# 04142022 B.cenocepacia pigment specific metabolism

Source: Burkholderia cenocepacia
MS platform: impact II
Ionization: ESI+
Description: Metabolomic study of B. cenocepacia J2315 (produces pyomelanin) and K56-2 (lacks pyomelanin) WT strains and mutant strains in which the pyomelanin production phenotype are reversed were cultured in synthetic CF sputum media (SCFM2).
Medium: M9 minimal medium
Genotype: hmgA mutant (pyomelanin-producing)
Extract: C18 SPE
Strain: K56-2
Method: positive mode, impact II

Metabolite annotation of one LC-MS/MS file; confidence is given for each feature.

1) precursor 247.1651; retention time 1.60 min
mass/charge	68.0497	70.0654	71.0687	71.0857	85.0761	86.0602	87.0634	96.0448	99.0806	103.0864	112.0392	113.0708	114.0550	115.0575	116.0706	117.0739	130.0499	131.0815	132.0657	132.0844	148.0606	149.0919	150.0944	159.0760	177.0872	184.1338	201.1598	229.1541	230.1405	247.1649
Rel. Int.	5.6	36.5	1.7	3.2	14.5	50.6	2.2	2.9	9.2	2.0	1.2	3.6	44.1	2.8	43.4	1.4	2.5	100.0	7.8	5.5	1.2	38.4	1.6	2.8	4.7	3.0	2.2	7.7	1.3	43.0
annotation	C4H6N+	C4H8N+	-	-	C4H9N2+	C4H8NO+	-	-	C6H11O+	-	-	-	C5H8NO2+	-	C5H10NO2+	-	-	-	C5H10NO3+	-	-	C5H13N2O3+ (C6H10O lost)	-	-	C6H13N2O4+ (C5H10 lost)	-	-	C11H21N2O3+ (H2O lost)	-	C11H23N2O4+ (precursor)
Assignment: Likely formula C11H22N2O4 ([M+H]+, ion C11H23N2O4+). Class: Carboxylic acids and derivatives. Confidence 1.00.
Candidates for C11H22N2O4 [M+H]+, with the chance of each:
- 2-amino-5-[hexanoyl(hydroxy)amino]pentanoic acid, CCCCCC(=O)N(O)CCCC(N)C(=O)O: 0.19
- something else: 0.81

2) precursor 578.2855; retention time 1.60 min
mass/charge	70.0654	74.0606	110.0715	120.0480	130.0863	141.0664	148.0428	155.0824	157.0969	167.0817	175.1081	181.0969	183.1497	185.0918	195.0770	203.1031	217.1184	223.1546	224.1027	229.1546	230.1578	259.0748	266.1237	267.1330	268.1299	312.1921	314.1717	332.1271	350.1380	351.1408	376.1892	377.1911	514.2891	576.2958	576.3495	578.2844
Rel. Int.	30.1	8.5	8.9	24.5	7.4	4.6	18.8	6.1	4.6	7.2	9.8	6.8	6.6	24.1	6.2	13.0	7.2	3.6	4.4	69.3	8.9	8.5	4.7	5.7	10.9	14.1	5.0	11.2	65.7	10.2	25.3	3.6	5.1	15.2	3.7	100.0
annotation	C4H8N+	C3H8NO+	C5H8N3+	C4H10NOS+	C6H12NO2+	C6H9N2O2+	C5H10NO2S+	C7H11N2O2+	C7H13N2O2+	C8H11N2O2+	C7H15N2O3+	C9H13N2O2+	C10H19N2O+	C8H13N2O3+	C9H11N2O3+	C8H15N2O4+	C9H17N2O4+	-	C10H14N3O3+	C11H21N2O3+	-	-	-	C13H19N2O4+	C12H18N3O4+	C15H26N3O4+	-	C13H22N3O5S+	C13H24N3O6S+	-	C16H30N3O5S+	-	-	-	-	C24H44N5O9S+ (precursor)
Assignment: Likely formula C24H43N5O9S ([M+H]+, ion C24H44N5O9S+). Class: Polypeptides. Confidence 0.97.

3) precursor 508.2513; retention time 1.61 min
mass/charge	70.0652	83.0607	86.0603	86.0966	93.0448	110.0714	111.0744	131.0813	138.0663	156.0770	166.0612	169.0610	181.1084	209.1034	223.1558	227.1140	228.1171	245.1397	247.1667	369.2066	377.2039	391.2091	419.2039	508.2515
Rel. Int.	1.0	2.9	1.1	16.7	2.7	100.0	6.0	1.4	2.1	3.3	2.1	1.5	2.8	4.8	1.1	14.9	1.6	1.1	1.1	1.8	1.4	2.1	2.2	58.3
annotation	-	-	-	C5H12N+	-	C5H8N3+	-	-	-	-	-	-	-	C9H13N4O2+	-	C9H15N4O3+	-	-	-	-	-	-	-	C22H34N7O7+ (precursor)
Assignment: Composition C22H34N7O7+; not identified further. Confidence 0.96.

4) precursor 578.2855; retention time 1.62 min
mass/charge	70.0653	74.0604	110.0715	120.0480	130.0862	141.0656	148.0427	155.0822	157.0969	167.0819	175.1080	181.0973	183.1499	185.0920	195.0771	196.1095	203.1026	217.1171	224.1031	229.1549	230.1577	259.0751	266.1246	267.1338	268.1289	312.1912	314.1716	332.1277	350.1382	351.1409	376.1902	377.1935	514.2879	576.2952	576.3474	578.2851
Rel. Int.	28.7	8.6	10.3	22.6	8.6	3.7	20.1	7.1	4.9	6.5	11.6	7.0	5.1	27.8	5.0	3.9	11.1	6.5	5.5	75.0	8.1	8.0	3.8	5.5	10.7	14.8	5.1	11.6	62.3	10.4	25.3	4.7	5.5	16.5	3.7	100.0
annotation	C4H8N+	C3H8NO+	C5H8N3+	C4H10NOS+	C6H12NO2+	C6H9N2O2+	C5H10NO2S+	C7H11N2O2+	C7H13N2O2+	C8H11N2O2+	C7H15N2O3+	C9H13N2O2+	C10H19N2O+	C8H13N2O3+	C9H11N2O3+	-	C8H15N2O4+	C9H17N2O4+	C10H14N3O3+	C11H21N2O3+	-	-	-	C13H19N2O4+	C12H18N3O4+	C15H26N3O4+	C14H24N3O5+	C13H22N3O5S+	C13H24N3O6S+	-	C16H30N3O5S+	-	-	-	-	C24H44N5O9S+ (precursor)
Assignment: Likely formula C24H43N5O9S ([M+H]+, ion C24H44N5O9S+). Class: Polypeptides. Confidence 0.97.

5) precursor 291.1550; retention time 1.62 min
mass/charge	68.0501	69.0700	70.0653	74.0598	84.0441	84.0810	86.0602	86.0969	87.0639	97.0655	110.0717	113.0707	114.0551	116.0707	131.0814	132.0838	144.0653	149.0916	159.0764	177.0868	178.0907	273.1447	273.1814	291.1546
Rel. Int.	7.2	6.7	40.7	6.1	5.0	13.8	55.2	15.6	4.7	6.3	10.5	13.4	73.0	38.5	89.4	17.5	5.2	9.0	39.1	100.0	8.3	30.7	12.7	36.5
annotation	C4H6N+	C5H9+	C4H8N+	C3H8NO+	C4H6NO+	C5H10N+	C4H8NO+	C5H12N+	-	C6H9O+	-	C5H9N2O+	C5H8NO2+	C5H10NO2+	-	-	C6H10NO3+	C5H13N2O3+	C6H11N2O3+	C6H13N2O4+	-	C12H21N2O5+ (H2O lost)	-	C12H23N2O6+ (precursor)
Assignment: Likely formula C12H22N2O6 ([M+H]+, ion C12H23N2O6+). Class: Carboxylic acids and derivatives. Confidence 0.98.

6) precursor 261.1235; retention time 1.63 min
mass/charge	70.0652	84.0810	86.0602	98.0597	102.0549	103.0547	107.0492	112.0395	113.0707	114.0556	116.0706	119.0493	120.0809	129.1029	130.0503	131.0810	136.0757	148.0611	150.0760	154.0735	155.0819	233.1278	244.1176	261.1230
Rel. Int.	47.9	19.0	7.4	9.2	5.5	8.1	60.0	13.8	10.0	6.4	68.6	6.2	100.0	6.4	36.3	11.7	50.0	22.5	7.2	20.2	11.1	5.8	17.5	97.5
annotation	C4H8N+	C5H10N+	C4H8NO+	C5H8NO+	C4H8NO2+	C8H7+	C7H7O+	C5H6NO2+	C5H9N2O+	C5H8NO2+	C5H10NO2+	C8H7O+	C8H10N+	C6H13N2O+	C5H8NO3+	-	C8H10NO+	-	-	C7H10N2O2+•	C7H11N2O2+	C13H17N2O2+ (CO lost)	-	C14H17N2O3+ (precursor)
Assignment: cyclo(tyrosyl-prolyl), O=C1NC(Cc2ccc(O)cc2)C(=O)N2CCCC12 or a close isomer (C14H16N2O3, [M+H]+). Class: Carboxylic acids and derivatives. Confidence 0.93.
Candidates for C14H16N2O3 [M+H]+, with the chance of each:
- cyclo(tyrosyl-prolyl), O=C1NC(Cc2ccc(O)cc2)C(=O)N2CCCC12: 0.49
- O=C1NC2CCCN(C2=O)C1Cc1ccc(O)cc1: 0.04
- something else: 0.47

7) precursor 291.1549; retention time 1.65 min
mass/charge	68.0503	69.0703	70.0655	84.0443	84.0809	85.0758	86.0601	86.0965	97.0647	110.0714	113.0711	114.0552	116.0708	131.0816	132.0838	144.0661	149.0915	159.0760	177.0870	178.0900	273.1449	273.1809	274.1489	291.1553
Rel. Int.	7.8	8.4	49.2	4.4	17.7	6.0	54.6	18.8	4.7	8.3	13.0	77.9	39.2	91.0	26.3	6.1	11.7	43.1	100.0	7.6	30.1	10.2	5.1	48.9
annotation	C4H6N+	C5H9+	C4H8N+	C4H6NO+	C5H10N+	C4H9N2+	C4H8NO+	C5H12N+	C6H9O+	-	C5H9N2O+	C5H8NO2+	C5H10NO2+	-	-	C6H10NO3+	C5H13N2O3+	C6H11N2O3+	C6H13N2O4+	-	C12H21N2O5+ (H2O lost)	-	-	C12H23N2O6+ (precursor)
Assignment: Likely formula C12H22N2O6 ([M+H]+, ion C12H23N2O6+). Class: Carboxylic acids and derivatives. Confidence 0.98.

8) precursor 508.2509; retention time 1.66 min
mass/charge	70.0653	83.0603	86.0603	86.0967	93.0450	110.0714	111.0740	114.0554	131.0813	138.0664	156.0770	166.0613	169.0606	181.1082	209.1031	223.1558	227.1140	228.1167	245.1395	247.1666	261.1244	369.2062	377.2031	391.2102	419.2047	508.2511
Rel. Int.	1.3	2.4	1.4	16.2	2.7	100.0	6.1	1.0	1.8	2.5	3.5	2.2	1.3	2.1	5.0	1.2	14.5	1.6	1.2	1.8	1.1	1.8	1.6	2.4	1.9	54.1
annotation	-	-	-	C5H12N+	-	C5H8N3+	-	-	-	-	-	-	-	-	-	-	C9H15N4O3+	-	-	-	-	-	-	-	-	C22H34N7O7+ (precursor)
Assignment: Composition C22H34N7O7+; not identified further. Class: Polypeptides. Confidence 0.96.

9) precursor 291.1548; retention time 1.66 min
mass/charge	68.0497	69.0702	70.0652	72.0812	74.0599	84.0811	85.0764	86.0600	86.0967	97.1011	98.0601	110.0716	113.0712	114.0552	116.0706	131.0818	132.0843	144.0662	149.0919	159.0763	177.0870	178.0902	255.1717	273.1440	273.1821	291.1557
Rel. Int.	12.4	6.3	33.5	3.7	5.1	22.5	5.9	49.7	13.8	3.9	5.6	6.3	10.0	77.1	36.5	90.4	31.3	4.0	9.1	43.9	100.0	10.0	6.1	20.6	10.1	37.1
annotation	C4H6N+	C5H9+	C4H8N+	-	C3H8NO+	C5H10N+	C4H9N2+	C4H8NO+	C5H12N+	-	C5H8NO+	-	C5H9N2O+	C5H8NO2+	C5H10NO2+	-	-	C6H10NO3+	C5H13N2O3+	C6H11N2O3+	C6H13N2O4+	-	-	C12H21N2O5+ (H2O lost)	-	C12H23N2O6+ (precursor)
Assignment: Likely formula C12H22N2O6 ([M+H]+, ion C12H23N2O6+). Class: Carboxylic acids and derivatives. Confidence 0.98.

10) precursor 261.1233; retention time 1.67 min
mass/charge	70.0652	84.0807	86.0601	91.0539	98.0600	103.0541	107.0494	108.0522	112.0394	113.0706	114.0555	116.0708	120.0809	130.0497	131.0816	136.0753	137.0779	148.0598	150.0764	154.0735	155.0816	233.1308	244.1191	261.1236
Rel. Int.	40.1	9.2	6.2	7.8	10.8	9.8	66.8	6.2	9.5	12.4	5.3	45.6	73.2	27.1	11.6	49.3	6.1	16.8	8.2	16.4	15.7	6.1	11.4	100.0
annotation	C4H8N+	C5H10N+	C4H8NO+	C7H7+	C5H8NO+	C8H7+	C7H7O+	-	C5H6NO2+	C5H9N2O+	C5H8NO2+	C5H10NO2+	C8H10N+	C5H8NO3+	-	C8H10NO+	-	-	-	C7H10N2O2+•	C7H11N2O2+	-	C14H16N2O2+•	C14H17N2O3+ (precursor)
Assignment: cyclo(tyrosyl-prolyl), O=C1NC(Cc2ccc(O)cc2)C(=O)N2CCCC12 or a close isomer (C14H16N2O3, [M+H]+). Class: Carboxylic acids and derivatives. Confidence 0.93.
Candidates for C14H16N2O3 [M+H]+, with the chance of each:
- cyclo(tyrosyl-prolyl), O=C1NC(Cc2ccc(O)cc2)C(=O)N2CCCC12: 0.49
- O=C1NC2CCCN(C2=O)C1Cc1ccc(O)cc1: 0.04
- something else: 0.47

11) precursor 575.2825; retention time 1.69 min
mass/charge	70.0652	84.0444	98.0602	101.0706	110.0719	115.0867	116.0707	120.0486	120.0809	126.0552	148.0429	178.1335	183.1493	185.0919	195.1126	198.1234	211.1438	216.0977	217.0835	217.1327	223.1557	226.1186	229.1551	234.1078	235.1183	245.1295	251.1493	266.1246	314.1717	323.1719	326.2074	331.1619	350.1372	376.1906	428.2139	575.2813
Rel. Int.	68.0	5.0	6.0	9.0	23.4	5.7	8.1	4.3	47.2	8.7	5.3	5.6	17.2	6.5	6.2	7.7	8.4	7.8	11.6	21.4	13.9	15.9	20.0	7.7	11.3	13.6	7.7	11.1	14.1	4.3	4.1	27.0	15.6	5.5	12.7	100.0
annotation	C4H8N+	C4H6NO+	C5H8NO+	C4H9N2O+	C5H8N3+	C5H11N2O+	C5H10NO2+	-	C8H10N+	C6H8NO2+	-	C10H16N3+	C10H19N2O+	C8H13N2O3+	C10H15N2O2+	C9H16N3O2+	C11H19N2O2+	C8H14N3O4+	C9H9N6O+	C13H17N2O+	C11H19N4O+	C10H16N3O3+	C11H21N2O3+	C8H16N3O5+	-	C14H17N2O2+	-	-	C14H24N3O5+	-	C16H28N3O4+	C13H23N4O6+	C21H20NO4+	C24H26NO3+	C18H30N5O7+	C27H39N6O8+ (precursor)
Assignment: Likely formula C27H38N6O8 ([M+H]+, ion C27H39N6O8+). Confidence 0.92.
Candidates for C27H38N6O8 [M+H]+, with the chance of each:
- NC(=O)CCC(NC(=O)C1CCCN1C(=O)C1CCCN1C(=O)C(N)Cc1ccccc1)C(=O)NC(CO)C(=O)O: 0.57
- something else: 0.43

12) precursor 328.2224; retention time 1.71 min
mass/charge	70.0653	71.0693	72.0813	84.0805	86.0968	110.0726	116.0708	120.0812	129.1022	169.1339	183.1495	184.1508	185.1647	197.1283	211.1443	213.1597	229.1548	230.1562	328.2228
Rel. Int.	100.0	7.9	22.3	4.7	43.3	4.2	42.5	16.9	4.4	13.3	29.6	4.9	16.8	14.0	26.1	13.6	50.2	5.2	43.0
annotation	C4H8N+	-	C4H10N+	C5H10N+	C5H12N+	-	C5H10NO2+	C8H10N+	C6H13N2O+	C9H17N2O+	C10H19N2O+	-	C10H21N2O+	C10H17N2O2+	C11H19N2O2+	C11H21N2O2+	C11H21N2O3+ (C5H9NO lost)	-	C16H30N3O4+ (precursor)
Assignment: Composition C16H30N3O4+; not identified further. Class: Carboxylic acids and derivatives. May be an in-source fragment. Confidence 1.00.

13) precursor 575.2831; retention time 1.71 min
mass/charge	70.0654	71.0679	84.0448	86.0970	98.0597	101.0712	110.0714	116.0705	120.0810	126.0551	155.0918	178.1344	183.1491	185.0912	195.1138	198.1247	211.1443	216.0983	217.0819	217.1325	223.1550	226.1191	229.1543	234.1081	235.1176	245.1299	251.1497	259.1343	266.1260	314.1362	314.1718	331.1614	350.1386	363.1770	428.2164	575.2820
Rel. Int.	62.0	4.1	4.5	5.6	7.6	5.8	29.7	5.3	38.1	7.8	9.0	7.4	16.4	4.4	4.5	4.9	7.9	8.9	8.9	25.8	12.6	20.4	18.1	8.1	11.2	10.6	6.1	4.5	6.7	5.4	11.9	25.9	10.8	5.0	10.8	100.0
annotation	C4H8N+	-	C4H6NO+	C5H12N+	C5H8NO+	C4H9N2O+	C5H8N3+	C5H10NO2+	C8H10N+	C6H8NO2+	C6H11N4O+	C10H16N3+	C10H19N2O+	C8H13N2O3+	C10H15N2O2+	-	C11H19N2O2+	C8H14N3O4+	-	C13H17N2O+	-	C10H16N3O3+	C11H21N2O3+	C8H16N3O5+	-	C14H17N2O2+	-	-	-	-	C14H24N3O5+	C13H23N4O6+	C21H20NO4+	-	-	C27H39N6O8+ (precursor)
Assignment: Likely formula C27H38N6O8 ([M+H]+, ion C27H39N6O8+). Class: Polypeptides. Confidence 0.92.
Candidates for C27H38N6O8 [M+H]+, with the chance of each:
- NC(=O)CCC(NC(=O)C1CCCN1C(=O)C1CCCN1C(=O)C(N)Cc1ccccc1)C(=O)NC(CO)C(=O)O: 0.57
- something else: 0.43

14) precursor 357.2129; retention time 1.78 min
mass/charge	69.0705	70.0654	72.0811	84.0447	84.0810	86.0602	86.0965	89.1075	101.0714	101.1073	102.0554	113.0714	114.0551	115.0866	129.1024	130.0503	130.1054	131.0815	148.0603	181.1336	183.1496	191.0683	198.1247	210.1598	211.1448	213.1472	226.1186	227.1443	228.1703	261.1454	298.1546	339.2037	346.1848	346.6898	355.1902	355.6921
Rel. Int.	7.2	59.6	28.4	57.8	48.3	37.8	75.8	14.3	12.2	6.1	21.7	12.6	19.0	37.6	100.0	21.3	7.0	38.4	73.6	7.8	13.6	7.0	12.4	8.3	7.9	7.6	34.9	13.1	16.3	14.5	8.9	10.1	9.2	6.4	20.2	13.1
annotation	C5H9+	C4H8N+	C4H10N+	C4H6NO+	C5H10N+	C4H8NO+	C5H12N+	C4H13N2+	C4H9N2O+	C5H13N2+	C4H8NO2+	C5H9N2O+	C5H8NO2+	C5H11N2O+	C6H13N2O+	C5H8NO3+	-	-	C5H10NO4+	C10H17N2O+	C10H19N2O+	-	-	C11H20N3O+	C11H19N2O2+	-	C10H16N3O3+	-	C11H22N3O2+	C11H21N2O5+ (C5H8N2 lost)	-	C16H27N4O4+ (H2O lost)	-	-	-	-
Assignment: Likely formula C16H28N4O5 ([M+H]+, ion C16H29N4O5+). Confidence 0.94.

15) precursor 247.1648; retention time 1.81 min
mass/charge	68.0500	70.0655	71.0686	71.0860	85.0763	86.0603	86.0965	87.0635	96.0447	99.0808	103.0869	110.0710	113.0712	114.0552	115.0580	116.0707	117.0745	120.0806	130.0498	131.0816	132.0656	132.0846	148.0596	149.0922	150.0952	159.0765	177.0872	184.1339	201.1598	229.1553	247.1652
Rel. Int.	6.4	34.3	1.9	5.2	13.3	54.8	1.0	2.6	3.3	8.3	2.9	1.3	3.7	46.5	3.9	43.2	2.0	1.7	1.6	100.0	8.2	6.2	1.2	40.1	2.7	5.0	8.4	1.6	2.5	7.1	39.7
annotation	C4H6N+	C4H8N+	-	C5H11+	C4H9N2+	C4H8NO+	-	-	-	C6H11O+	-	-	-	C5H8NO2+	-	C5H10NO2+	-	-	-	-	C5H10NO3+	-	-	C5H13N2O3+ (C6H10O lost)	-	C6H11N2O3+ (C5H12O lost)	C6H13N2O4+ (C5H10 lost)	-	-	C11H21N2O3+ (H2O lost)	C11H23N2O4+ (precursor)
Assignment: Likely formula C11H22N2O4 ([M+H]+, ion C11H23N2O4+). Class: Carboxylic acids and derivatives. Confidence 1.00.
Candidates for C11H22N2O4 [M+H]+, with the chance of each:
- 2-amino-5-[hexanoyl(hydroxy)amino]pentanoic acid, CCCCCC(=O)N(O)CCCC(N)C(=O)O: 0.19
- something else: 0.81

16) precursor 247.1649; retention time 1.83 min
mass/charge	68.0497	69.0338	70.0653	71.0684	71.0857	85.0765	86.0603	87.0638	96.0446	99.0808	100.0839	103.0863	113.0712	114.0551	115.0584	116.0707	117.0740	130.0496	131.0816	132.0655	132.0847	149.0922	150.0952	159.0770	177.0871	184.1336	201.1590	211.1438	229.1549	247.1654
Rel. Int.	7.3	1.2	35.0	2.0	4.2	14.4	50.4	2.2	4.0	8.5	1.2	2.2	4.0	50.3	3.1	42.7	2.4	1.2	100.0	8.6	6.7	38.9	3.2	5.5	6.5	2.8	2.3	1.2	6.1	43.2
annotation	C4H6N+	-	C4H8N+	-	C5H11+	C4H9N2+	C4H8NO+	-	-	C6H11O+	-	-	-	C5H8NO2+	-	C5H10NO2+	-	-	-	C5H10NO3+	-	C5H13N2O3+ (C6H10O lost)	-	C6H11N2O3+ (C5H12O lost)	C6H13N2O4+ (C5H10 lost)	-	-	-	C11H21N2O3+ (H2O lost)	C11H23N2O4+ (precursor)
Assignment: Likely formula C11H22N2O4 ([M+H]+, ion C11H23N2O4+). Confidence 1.00.
Candidates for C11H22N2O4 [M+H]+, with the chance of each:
- 2-amino-5-[hexanoyl(hydroxy)amino]pentanoic acid, CCCCCC(=O)N(O)CCCC(N)C(=O)O: 0.19
- something else: 0.81

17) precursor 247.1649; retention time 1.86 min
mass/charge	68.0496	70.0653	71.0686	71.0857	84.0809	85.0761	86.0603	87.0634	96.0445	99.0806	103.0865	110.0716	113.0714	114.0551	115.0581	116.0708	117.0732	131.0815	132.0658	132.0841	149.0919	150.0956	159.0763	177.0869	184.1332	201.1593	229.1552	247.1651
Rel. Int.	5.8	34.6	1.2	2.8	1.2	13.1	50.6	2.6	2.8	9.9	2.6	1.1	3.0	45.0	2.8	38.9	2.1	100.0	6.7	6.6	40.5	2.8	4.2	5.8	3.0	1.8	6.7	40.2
annotation	C4H6N+	C4H8N+	-	-	-	C4H9N2+	C4H8NO+	-	-	C6H11O+	-	-	-	C5H8NO2+	-	C5H10NO2+	-	-	C5H10NO3+	-	C5H13N2O3+ (C6H10O lost)	-	C6H11N2O3+ (C5H12O lost)	C6H13N2O4+ (C5H10 lost)	-	-	C11H21N2O3+ (H2O lost)	C11H23N2O4+ (precursor)
Assignment: Likely formula C11H22N2O4 ([M+H]+, ion C11H23N2O4+). Class: Carboxylic acids and derivatives. Confidence 1.00.
Candidates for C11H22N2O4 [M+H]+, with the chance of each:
- 2-amino-5-[hexanoyl(hydroxy)amino]pentanoic acid, CCCCCC(=O)N(O)CCCC(N)C(=O)O: 0.19
- something else: 0.81

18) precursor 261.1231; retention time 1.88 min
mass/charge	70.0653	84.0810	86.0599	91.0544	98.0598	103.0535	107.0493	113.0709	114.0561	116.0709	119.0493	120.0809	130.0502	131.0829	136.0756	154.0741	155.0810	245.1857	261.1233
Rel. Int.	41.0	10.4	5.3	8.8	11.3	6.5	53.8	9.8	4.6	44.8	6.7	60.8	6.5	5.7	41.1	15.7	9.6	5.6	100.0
annotation	C4H8N+	C5H10N+	C4H8NO+	C7H7+	C5H8NO+	C8H7+	C7H7O+	C5H9N2O+	-	C5H10NO2+	C8H7O+	C8H10N+	C5H8NO3+	-	C8H10NO+	C7H10N2O2+•	C7H11N2O2+	-	C14H17N2O3+ (precursor)
Assignment: cyclo(tyrosyl-prolyl), O=C1NC(Cc2ccc(O)cc2)C(=O)N2CCCC12 or a close isomer (C14H16N2O3, [M+H]+). Class: Carboxylic acids and derivatives. Confidence 0.96.
Candidates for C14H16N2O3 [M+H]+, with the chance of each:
- cyclo(tyrosyl-prolyl), O=C1NC(Cc2ccc(O)cc2)C(=O)N2CCCC12: 0.96
- something else: 0.04
